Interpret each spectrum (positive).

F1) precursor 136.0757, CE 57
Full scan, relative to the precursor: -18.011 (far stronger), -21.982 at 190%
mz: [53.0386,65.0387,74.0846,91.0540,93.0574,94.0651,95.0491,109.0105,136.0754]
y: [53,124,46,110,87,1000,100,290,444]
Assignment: Composition C8H10NO+; not identified further. (p = 1.00). It comes off at 1.0 min.
Assigned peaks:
53.0386 C4H5+
65.0387 C5H5+
91.0540 C7H7+
94.0651 C6H8N+
95.0491 C6H7O+
136.0754 C8H10NO+ precursor

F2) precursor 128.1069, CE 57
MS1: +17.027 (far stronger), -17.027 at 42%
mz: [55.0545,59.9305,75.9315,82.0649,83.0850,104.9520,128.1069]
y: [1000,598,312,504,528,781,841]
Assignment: Composition C7H14NO+; not identified further. (p = 0.99). It comes off at 1.1 min.
Assigned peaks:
55.0545 C4H7+
82.0649 C5H8N+
83.0850 C6H11+
128.1069 C7H14NO+ precursor
Possible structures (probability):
8% N-Cyclohexylformamide, O=CNC1CCCCC1 as [M+H]+
5% Cyclohexanecarboxamide, NC(=O)C1CCCCC1 as [M+H]+
4% 2-Aminoheptanoic acid, CCCCCC(N)C(=O)O as [M+H-H2O]+
3% 7-Aminoheptanoic acid, NCCCCCCC(=O)O as [M+H-H2O]+
80% other

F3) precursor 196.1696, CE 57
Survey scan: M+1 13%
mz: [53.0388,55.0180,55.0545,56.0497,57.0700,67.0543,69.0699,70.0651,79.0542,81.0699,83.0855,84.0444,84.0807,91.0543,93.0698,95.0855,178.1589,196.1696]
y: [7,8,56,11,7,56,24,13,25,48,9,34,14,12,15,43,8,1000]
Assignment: Likely formula C12H21NO ([M+H]+, ion C12H22NO+). (p = 0.75). It comes off at 1.1 min.
Assigned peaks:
53.0388 C4H5+
55.0180 C3H3O+
55.0545 C4H7+
56.0497 C3H6N+
57.0700 C4H9+
67.0543 C5H7+
69.0699 C5H9+
70.0651 C4H8N+
79.0542 C6H7+
81.0699 C6H9+
83.0855 C6H11+
84.0444 C4H6NO+
84.0807 C5H10N+
91.0543 C7H7+
93.0698 C7H9+
95.0855 C7H11+
178.1589 C12H20N+
196.1696 C12H22NO+ precursor
Possible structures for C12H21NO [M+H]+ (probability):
17% 5-[(E)-oct-1-enyl]pyrrolidin-2-one, CCCCCCC=CC1CCC(=O)N1
83% other

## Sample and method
Organism or sample type: Homo sapiens
Instrument: Thermo Q Exactive HF hybrid Orbitrap
Study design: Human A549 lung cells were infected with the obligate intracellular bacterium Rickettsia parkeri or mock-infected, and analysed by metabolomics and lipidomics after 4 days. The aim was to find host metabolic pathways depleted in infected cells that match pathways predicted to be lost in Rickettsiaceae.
This injection: treatment: mock infection (DMEM only); strain: A549; time: 4 days; material: A549 cells; genotype: Human
Title: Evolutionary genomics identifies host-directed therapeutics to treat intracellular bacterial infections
